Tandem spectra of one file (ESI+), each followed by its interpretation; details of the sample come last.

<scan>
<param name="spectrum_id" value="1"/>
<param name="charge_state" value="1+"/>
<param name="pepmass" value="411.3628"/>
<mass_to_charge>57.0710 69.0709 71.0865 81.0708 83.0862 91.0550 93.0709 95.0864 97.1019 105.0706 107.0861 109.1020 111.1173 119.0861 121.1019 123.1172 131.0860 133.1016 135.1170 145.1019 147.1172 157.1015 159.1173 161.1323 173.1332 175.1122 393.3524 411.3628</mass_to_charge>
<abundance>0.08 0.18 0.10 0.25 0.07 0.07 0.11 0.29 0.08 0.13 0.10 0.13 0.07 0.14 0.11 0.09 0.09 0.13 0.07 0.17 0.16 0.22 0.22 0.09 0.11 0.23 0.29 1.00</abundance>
<annotation>"C4H9+" "C5H9+" "C5H11+" "C6H9+" "C6H11+" "C7H7+" "C7H9+" "C7H11+" "C7H13+" "C8H9+" "C8H11+" "C8H13+" "C8H15+" "C9H11+" "C9H13+" "C9H15+" "C10H11+" "C10H13+" "C10H15+" "C11H13+" "C11H15+" "C12H13+" "C12H15+" "C12H17+" "C13H17+" "C12H15O+" "C29H45+" "C29H47O+ precursor"</annotation>
</scan>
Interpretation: Composition C29H47O+; not identified further. Estimated probability 1.00. Retention time: 389 s.

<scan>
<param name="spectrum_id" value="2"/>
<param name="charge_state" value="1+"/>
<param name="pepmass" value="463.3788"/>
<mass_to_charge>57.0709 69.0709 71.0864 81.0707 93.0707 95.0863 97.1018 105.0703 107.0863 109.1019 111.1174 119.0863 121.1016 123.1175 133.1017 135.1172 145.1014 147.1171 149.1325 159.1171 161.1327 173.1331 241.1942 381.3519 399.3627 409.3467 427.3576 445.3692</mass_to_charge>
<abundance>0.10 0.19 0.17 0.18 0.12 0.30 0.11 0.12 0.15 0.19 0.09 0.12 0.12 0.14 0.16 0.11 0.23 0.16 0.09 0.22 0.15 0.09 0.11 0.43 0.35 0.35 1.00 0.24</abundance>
<annotation>"C4H9+" "C5H9+" "C5H11+" "C6H9+" "C7H9+" "C7H11+" "C7H13+" "C8H9+" "C8H11+" "C8H13+" "C8H15+" "C9H11+" "C9H13+" "C9H15+" "C10H13+" "C10H15+" "C11H13+" "C11H15+" "C11H17+" "C12H15+" "C12H17+" "C13H17+" "" "" "C28H47O+" "C29H45O+" "C29H47O2+" "C29H49O3+"</annotation>
</scan>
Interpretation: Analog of cholestan-6-oxo-3,5-diol (LMST01010126) (CC(C)CCCC(C)C1CCC2C3CC(=O)C4(O)CC(O)CCC4(C)C3CCC12C); mass difference +44.0262, +C2H4O. That gives C29H50O4 ([M+H]+). Treat the relationship as a lead only. Retention time: 359 s.

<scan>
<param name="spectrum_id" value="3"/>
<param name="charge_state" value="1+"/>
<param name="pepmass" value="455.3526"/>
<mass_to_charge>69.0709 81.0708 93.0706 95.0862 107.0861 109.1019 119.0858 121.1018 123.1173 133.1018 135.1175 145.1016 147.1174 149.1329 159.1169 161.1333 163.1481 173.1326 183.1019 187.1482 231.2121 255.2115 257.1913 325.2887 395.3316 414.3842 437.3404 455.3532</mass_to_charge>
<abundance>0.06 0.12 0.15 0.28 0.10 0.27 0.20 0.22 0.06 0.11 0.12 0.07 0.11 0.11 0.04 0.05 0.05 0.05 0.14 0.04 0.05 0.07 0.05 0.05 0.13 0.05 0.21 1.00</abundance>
<annotation>"C5H9+" "C6H9+" "C7H9+" "C7H11+" "C8H11+" "C8H13+" "C9H11+" "C9H13+" "C9H15+" "C10H13+" "C10H15+" "C11H13+" "C11H15+" "C11H17+" "C12H15+" "C12H17+" "C12H19+" "C13H17+" "C10H15O3+" "C14H19+" "C17H27+" "C19H27+" "C18H25O+" "C24H37+" "C28H43O+" "" "" "C30H47O3+ precursor"</annotation>
</scan>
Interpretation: Ion C30H47O3+, likely [M+H]+ of C30H46O3; structure open. Estimated probability 0.92. Retention time: 390 s.

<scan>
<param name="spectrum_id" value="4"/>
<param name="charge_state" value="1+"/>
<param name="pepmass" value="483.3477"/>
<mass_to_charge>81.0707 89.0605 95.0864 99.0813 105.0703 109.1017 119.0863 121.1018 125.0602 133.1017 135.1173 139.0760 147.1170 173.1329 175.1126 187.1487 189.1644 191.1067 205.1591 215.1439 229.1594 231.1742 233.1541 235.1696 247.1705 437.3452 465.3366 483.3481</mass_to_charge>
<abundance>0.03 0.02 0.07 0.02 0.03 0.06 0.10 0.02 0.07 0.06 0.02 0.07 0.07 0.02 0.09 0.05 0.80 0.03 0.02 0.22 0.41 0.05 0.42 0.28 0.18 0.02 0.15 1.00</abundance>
<annotation>"" "" "C7H11+" "" "" "C8H13+" "C9H11+" "" "C7H9O2+" "C10H13+" "" "C8H11O2+" "C11H15+" "" "C12H15O+" "C14H19+" "C14H21+" "" "" "C15H19O+" "C16H21O+" "C16H23O+" "C15H21O2+" "C15H23O2+" "C16H23O2+" "" "C31H45O3+" "C31H47O4+ precursor"</annotation>
</scan>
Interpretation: The ion is best explained as C31H47O4+. Retention time: 372 s.

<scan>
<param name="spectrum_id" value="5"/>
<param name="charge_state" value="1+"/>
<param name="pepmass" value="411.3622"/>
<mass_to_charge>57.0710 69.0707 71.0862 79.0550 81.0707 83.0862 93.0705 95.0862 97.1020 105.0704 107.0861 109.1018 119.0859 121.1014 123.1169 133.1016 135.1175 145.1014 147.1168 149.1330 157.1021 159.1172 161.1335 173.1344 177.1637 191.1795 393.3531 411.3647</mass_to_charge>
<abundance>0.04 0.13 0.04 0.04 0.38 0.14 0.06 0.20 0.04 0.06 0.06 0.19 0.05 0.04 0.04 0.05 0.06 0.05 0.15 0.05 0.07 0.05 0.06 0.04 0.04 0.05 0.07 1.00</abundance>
<annotation>"C4H9+" "C5H9+" "C5H11+" "C6H7+" "C6H9+" "C6H11+" "C7H9+" "C7H11+" "C7H13+" "C8H9+" "C8H11+" "C8H13+" "C9H11+" "C9H13+" "C9H15+" "C10H13+" "C10H15+" "C11H13+" "C11H15+" "C11H17+" "C12H13+" "C12H15+" "C12H17+" "" "C13H21+" "C14H23+" "C29H45+" "C29H47O+ precursor"</annotation>
</scan>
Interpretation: Composition C29H47O+; not identified further. Estimated probability 0.99. Retention time: 379 s.

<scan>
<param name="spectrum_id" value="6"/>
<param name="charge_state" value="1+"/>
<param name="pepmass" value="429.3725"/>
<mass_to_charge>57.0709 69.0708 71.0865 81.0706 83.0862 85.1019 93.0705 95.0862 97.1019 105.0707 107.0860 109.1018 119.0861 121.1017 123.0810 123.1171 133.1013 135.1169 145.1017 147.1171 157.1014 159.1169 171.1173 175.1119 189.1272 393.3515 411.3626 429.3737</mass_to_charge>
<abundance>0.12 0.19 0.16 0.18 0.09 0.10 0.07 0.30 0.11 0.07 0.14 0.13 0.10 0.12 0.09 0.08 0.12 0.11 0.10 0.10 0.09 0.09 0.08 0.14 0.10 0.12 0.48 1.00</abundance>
<annotation>"C4H9+" "C5H9+" "C5H11+" "C6H9+" "C6H11+" "C6H13+" "C7H9+" "C7H11+" "C7H13+" "C8H9+" "C8H11+" "C8H13+" "C9H11+" "C9H13+" "C8H11O+" "C9H15+" "C10H13+" "C10H15+" "C11H13+" "C11H15+" "C12H13+" "C12H15+" "C13H15+" "C12H15O+" "C13H17O+" "C29H45+" "C29H47O+" "C29H49O2+ precursor"</annotation>
</scan>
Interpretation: Composition C29H49O2+; not identified further. Estimated probability 1.00. Retention time: 392 s.

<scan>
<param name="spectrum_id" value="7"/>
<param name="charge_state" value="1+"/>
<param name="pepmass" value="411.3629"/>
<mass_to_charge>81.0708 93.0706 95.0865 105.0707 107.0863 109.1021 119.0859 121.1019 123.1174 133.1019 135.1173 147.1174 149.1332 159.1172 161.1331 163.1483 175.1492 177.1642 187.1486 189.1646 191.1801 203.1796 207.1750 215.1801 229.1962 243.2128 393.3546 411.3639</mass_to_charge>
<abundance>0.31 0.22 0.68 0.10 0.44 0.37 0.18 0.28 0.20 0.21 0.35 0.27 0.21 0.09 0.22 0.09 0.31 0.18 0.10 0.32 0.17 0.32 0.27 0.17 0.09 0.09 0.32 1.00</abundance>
<annotation>"C6H9+" "C7H9+" "C7H11+" "C8H9+" "C8H11+" "C8H13+" "C9H11+" "C9H13+" "C9H15+" "C10H13+" "C10H15+" "C11H15+" "C11H17+" "C12H15+" "C12H17+" "C12H19+" "C13H19+" "C13H21+" "C14H19+" "C14H21+" "C14H23+" "C15H23+" "C14H23O+" "C16H23+" "C17H25+" "" "C29H45+" "C29H47O+ precursor"</annotation>
</scan>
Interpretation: Composition C29H47O+; not identified further. Likely class: Prenol lipids. Estimated probability 1.00. Retention time: 365 s.

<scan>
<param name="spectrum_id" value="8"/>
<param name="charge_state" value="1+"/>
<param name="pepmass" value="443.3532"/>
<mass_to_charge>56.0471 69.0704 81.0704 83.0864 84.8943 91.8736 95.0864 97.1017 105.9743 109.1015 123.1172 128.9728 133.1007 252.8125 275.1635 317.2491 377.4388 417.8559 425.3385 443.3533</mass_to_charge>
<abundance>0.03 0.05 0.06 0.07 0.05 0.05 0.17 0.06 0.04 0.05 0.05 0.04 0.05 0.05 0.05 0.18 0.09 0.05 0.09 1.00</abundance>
<annotation>"" "C5H9+" "C6H9+" "C6H11+" "" "" "C7H11+" "C7H13+" "" "C8H13+" "C9H15+" "" "C10H13+" "" "" "C21H33O2+" "" "" "" "C29H47O3+ precursor"</annotation>
</scan>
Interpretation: Composition C29H47O3+; not identified further. Estimated probability 0.96. Retention time: 357 s.
Candidates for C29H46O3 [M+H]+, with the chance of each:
- 7-Oxocholesteryl acetate, CC(=O)OC1CCC2(C)C(=CC(=O)C3C2CCC2(C)C(C(C)CCCC(C)C)CCC32)C1: 0.22
- CC(C)CCCC(C)C1CCC2C3C(=O)C=C4CC5(CCC4(C)C3CCC12C)OCCO5: 0.17
- CC(C)CCCC(C)C1CCC2C3CCC4(O)CC5OC(=O)C=C5CC4(C)C3CCC12C: 0.06
- C=CC(O)(CCC(C)C1CCC2C3C(=O)C=C4CC(O)CCC4(C)C3CCC12C)C(C)C: 0.06
- none of these: 0.49

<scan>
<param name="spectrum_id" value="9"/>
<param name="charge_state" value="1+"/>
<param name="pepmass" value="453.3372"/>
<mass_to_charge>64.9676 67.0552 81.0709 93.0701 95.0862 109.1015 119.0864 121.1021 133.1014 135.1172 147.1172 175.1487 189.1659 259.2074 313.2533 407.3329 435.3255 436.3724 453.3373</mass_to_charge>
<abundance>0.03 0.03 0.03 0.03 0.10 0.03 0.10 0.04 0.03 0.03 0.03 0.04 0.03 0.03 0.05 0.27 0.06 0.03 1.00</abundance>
<annotation>"" "C5H7+" "C6H9+" "C7H9+" "C7H11+" "C8H13+" "C9H11+" "C9H13+" "C10H13+" "C10H15+" "C11H15+" "C13H19+" "" "C18H27O+" "C22H33O+" "C29H43O+" "C30H43O2+" "" "C30H45O3+ precursor"</annotation>
</scan>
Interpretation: Composition C30H45O3+; not identified further. Estimated probability 0.99. Retention time: 380 s.

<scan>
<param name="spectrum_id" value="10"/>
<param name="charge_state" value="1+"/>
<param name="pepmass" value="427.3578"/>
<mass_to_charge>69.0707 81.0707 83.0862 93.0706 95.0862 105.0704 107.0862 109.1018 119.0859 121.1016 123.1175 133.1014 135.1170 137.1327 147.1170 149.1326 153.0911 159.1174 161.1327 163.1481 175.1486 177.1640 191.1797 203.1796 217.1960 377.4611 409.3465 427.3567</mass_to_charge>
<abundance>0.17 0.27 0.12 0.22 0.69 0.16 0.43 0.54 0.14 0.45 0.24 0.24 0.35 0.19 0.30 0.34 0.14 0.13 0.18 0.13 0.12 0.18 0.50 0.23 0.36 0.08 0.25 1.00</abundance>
<annotation>"C5H9+" "C6H9+" "C6H11+" "C7H9+" "C7H11+" "C8H9+" "C8H11+" "C8H13+" "C9H11+" "C9H13+" "C9H15+" "C10H13+" "C10H15+" "C10H17+" "C11H15+" "C11H17+" "" "C12H15+" "C12H17+" "C12H19+" "C13H19+" "C13H21+" "C14H23+" "C15H23+" "C16H25+" "" "C29H45O+" "C29H47O2+ precursor"</annotation>
</scan>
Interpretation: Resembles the [M+H-H2O]+ spectrum of Allobetulin (CC1(C)CCC23CCC4(C)C(CCC5C6(C)CCC(O)C(C)(C)C6CCC54C)C2C1OC3, m/z 425.3778); the precursor differs by +O -CH2. Ion formula C29H47O2+. Retention time: 392 s.

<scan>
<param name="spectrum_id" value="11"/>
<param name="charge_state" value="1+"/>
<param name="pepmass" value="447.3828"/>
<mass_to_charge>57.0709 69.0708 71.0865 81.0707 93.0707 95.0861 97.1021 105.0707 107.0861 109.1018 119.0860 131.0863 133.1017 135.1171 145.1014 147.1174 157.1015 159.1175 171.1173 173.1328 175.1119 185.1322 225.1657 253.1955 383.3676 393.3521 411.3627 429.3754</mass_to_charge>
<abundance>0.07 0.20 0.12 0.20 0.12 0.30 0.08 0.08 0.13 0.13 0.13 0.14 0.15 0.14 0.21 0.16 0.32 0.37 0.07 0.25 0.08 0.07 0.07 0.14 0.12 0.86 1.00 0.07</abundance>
<annotation>"C4H9+" "C5H9+" "C5H11+" "C6H9+" "C7H9+" "C7H11+" "C7H13+" "C8H9+" "C8H11+" "C8H13+" "C9H11+" "C10H11+" "C10H13+" "C10H15+" "C11H13+" "C11H15+" "C12H13+" "C12H15+" "C13H15+" "C13H17+" "C12H15O+" "C14H17+" "" "" "C28H47+" "C29H45+" "C29H47O+" "C29H49O2+"</annotation>
</scan>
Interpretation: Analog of cholestan-6-oxo-3,5-diol (LMST01010126) (CC(C)CCCC(C)C1CCC2C3CC(=O)C4(O)CC(O)CCC4(C)C3CCC12C); mass difference +28.0313, +C2H4. Formula C29H50O3, [M+H]+. The link is tentative. Retention time: 390 s.

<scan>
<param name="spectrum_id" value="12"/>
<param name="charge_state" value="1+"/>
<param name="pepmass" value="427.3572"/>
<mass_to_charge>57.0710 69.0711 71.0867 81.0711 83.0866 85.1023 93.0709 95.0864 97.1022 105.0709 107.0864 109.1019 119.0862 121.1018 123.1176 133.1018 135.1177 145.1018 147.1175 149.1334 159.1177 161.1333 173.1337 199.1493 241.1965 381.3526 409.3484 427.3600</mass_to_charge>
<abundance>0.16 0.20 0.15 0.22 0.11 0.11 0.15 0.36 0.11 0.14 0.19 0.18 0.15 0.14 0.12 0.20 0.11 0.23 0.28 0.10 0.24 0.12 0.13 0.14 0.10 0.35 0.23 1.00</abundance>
<annotation>"C4H9+" "C5H9+" "C5H11+" "C6H9+" "C6H11+" "C6H13+" "C7H9+" "C7H11+" "C7H13+" "C8H9+" "C8H11+" "C8H13+" "C9H11+" "C9H13+" "C9H15+" "C10H13+" "C10H15+" "C11H13+" "C11H15+" "C11H17+" "C12H15+" "C12H17+" "C13H17+" "C15H19+" "C18H25+" "C28H45+" "C29H45O+" "C29H47O2+ precursor"</annotation>
</scan>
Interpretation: Composition C29H47O2+; not identified further. Estimated probability 0.97. Retention time: 362 s.

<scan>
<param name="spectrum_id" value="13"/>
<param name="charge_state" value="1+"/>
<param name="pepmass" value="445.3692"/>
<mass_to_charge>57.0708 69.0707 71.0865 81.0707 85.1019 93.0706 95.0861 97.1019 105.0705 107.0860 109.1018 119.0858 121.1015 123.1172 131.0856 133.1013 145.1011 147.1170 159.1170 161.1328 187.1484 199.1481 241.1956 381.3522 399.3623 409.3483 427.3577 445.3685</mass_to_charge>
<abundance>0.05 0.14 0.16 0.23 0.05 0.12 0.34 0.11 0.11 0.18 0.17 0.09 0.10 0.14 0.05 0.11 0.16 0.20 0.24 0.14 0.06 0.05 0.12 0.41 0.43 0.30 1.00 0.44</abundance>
<annotation>"" "C5H9+" "C5H11+" "C6H9+" "" "C7H9+" "C7H11+" "C7H13+" "C8H9+" "C8H11+" "C8H13+" "C9H11+" "C9H13+" "C9H15+" "C10H11+" "C10H13+" "C11H13+" "C11H15+" "C12H15+" "C12H17+" "C14H19+" "C15H19+" "C18H25+" "" "" "C29H45O+" "C29H47O2+" "C29H49O3+ precursor"</annotation>
</scan>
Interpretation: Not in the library, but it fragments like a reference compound (CC(C)CCCC(C)C1CCC2C3CC4OC45CC(O)CCC5(C)C3CCC12C) offset by +42.0106 = +C2H2O. That gives C29H48O3 ([M+H]+). The link is tentative. Retention time: 362 s.

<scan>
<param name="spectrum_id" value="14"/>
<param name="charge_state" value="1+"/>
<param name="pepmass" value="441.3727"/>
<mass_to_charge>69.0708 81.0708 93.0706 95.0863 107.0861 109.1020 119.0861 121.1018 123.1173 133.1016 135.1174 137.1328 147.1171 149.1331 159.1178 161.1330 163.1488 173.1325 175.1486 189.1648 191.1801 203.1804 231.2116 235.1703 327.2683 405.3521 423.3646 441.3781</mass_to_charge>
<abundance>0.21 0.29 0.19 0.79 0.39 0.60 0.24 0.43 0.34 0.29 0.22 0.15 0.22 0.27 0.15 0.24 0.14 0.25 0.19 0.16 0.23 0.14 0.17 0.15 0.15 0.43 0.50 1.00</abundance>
<annotation>"C5H9+" "C6H9+" "C7H9+" "C7H11+" "C8H11+" "C8H13+" "C9H11+" "C9H13+" "C9H15+" "C10H13+" "C10H15+" "C10H17+" "C11H15+" "C11H17+" "C12H15+" "C12H17+" "C12H19+" "C13H17+" "C13H19+" "C14H21+" "C14H23+" "C15H23+" "C17H27+" "" "" "C30H45+" "C30H47O+" "C30H49O2+ precursor"</annotation>
</scan>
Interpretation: Tentative: 22-Hydoxy-2-hopen-1-one (C30H48O2, [M+H]+), CC(C)(O)C1CCC2(C)C1CCC1(C)C2CCC2C3(C)C(=O)C=CC(C)(C)C3CCC21C, or a close isomer. Retention time: 388 s.

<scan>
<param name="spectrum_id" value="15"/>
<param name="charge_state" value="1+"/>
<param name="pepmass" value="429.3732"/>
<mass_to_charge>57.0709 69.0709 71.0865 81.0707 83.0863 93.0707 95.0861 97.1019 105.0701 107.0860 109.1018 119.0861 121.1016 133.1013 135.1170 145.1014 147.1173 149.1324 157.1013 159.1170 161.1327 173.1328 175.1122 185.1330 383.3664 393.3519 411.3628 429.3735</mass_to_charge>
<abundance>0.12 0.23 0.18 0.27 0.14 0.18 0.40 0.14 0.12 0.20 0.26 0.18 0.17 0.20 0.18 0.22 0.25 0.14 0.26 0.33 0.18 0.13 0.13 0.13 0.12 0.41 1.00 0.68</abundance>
<annotation>"C4H9+" "C5H9+" "C5H11+" "C6H9+" "C6H11+" "C7H9+" "C7H11+" "C7H13+" "C8H9+" "C8H11+" "C8H13+" "C9H11+" "C9H13+" "C10H13+" "C10H15+" "C11H13+" "C11H15+" "C11H17+" "C12H13+" "C12H15+" "C12H17+" "C13H17+" "C12H15O+" "C14H17+" "" "C29H45+" "C29H47O+" "C29H49O2+ precursor"</annotation>
</scan>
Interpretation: Level 3: related to the [M+H-H2O]+ ion of cholestan-6-oxo-3,5-diol (LMST01010126), CC(C)CCCC(C)C1CCC2C3CC(=O)C4(O)CC(O)CCC4(C)C3CCC12C, with +C2H4 (+28.0313 Da). That gives C29H49O2+. Retention time: 387 s.

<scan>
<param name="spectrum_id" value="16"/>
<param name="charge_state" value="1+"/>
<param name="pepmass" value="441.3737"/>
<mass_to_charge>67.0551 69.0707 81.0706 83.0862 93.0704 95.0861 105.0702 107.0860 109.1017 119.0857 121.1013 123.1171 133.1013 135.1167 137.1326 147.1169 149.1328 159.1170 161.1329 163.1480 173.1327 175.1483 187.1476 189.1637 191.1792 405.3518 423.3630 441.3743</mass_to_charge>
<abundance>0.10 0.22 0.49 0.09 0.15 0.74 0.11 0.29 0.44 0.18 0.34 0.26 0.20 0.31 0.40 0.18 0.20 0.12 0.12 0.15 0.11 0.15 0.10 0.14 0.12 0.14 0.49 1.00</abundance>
<annotation>"C5H7+" "C5H9+" "C6H9+" "C6H11+" "C7H9+" "C7H11+" "C8H9+" "C8H11+" "C8H13+" "C9H11+" "C9H13+" "C9H15+" "C10H13+" "C10H15+" "C10H17+" "C11H15+" "C11H17+" "C12H15+" "C12H17+" "C12H19+" "C13H17+" "C13H19+" "" "C14H21+" "C14H23+" "C30H45+" "C30H47O+" "C30H49O2+ precursor"</annotation>
</scan>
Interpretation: Ion C30H49O2+, likely [M+H]+ of C30H48O2; structure open. Estimated probability 0.83. Retention time: 391 s.
Candidates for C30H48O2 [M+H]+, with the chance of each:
- allobetulone, CC1(C)CCC23CCC4(C)C(CCC5C6(C)CCC(=O)C(C)(C)C6CCC54C)C2C1OC3: 0.08
- Canophyllal, CC1C(=O)CCC2C1(C)CCC1C2(C)CCC2(C)C3CC(C)(C)CCC3(C=O)CCC12C: 0.06
- none of these: 0.86

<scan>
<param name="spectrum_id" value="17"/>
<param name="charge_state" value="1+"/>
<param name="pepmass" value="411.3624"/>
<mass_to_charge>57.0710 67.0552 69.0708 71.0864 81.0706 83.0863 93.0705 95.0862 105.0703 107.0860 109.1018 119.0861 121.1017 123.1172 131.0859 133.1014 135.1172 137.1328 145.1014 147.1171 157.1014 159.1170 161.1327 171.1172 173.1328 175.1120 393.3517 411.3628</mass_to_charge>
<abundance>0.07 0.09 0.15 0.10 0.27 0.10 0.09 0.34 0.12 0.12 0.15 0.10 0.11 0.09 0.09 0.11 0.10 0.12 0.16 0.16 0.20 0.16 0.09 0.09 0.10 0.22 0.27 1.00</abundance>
<annotation>"C4H9+" "C5H7+" "C5H9+" "C5H11+" "C6H9+" "C6H11+" "C7H9+" "C7H11+" "C8H9+" "C8H11+" "C8H13+" "C9H11+" "C9H13+" "C9H15+" "C10H11+" "C10H13+" "C10H15+" "C10H17+" "C11H13+" "C11H15+" "C12H13+" "C12H15+" "C12H17+" "C13H15+" "C13H17+" "C12H15O+" "C29H45+" "C29H47O+ precursor"</annotation>
</scan>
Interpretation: Composition C29H47O+; not identified further. Estimated probability 1.00. Retention time: 387 s.

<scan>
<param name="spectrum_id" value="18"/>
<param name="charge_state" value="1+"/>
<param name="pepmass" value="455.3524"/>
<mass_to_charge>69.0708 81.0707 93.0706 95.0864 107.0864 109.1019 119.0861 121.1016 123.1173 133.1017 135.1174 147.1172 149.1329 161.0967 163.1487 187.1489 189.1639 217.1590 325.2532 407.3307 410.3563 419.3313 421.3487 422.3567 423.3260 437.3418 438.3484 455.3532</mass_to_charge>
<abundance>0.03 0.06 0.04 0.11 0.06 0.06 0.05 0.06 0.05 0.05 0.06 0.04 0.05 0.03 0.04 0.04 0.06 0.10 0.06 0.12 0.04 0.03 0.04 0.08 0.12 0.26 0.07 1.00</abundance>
<annotation>"C5H9+" "C6H9+" "C7H9+" "C7H11+" "C8H11+" "C8H13+" "C9H11+" "C9H13+" "C9H15+" "C10H13+" "C10H15+" "C11H15+" "C11H17+" "C11H13O+" "C12H19+" "C14H19+" "C14H21+" "C15H21O+" "C23H33O+" "C29H43O+" "C29H46O+•" "C30H43O+" "" "" "C29H43O2+" "C30H45O2+" "" "C30H47O3+ precursor"</annotation>
</scan>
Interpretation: Ion C30H47O3+, likely [M+H]+ of C30H46O3; structure open. Likely class: Prenol lipids. Estimated probability 0.91. Retention time: 374 s.

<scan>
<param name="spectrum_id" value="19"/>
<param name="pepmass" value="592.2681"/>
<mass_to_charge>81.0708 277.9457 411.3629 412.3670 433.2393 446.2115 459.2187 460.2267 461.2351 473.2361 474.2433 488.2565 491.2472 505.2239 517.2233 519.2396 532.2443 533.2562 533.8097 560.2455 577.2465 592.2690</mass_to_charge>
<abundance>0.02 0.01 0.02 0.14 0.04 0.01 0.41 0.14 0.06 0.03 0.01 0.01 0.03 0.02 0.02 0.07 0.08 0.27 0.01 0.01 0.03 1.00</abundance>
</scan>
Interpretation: No confident match or formula. Retention time: 379 s.

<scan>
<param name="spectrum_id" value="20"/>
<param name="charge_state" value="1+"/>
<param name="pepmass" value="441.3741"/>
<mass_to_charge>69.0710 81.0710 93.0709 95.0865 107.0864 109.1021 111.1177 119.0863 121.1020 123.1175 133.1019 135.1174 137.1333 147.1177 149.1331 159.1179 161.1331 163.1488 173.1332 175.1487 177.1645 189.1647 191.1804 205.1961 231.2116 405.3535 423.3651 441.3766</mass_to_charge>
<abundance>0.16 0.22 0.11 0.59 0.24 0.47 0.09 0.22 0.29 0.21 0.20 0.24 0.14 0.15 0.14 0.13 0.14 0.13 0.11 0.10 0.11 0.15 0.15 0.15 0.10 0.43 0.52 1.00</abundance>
<annotation>"C5H9+" "C6H9+" "C7H9+" "C7H11+" "C8H11+" "C8H13+" "C8H15+" "C9H11+" "C9H13+" "C9H15+" "C10H13+" "C10H15+" "C10H17+" "C11H15+" "C11H17+" "C12H15+" "C12H17+" "C12H19+" "C13H17+" "C13H19+" "C13H21+" "C14H21+" "C14H23+" "C15H25+" "C17H27+" "C30H45+" "C30H47O+" "C30H49O2+ precursor"</annotation>
</scan>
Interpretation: Composition C30H49O2+; not identified further. Likely class: Prenol lipids. Estimated probability 1.00. Retention time: 383 s.

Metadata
Organism: Carissa bispinosa
Acquired on: Q Exactive
Sample: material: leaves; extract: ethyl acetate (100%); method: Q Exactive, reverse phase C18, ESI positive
Data set: sdiv ecometabolomics toydataset
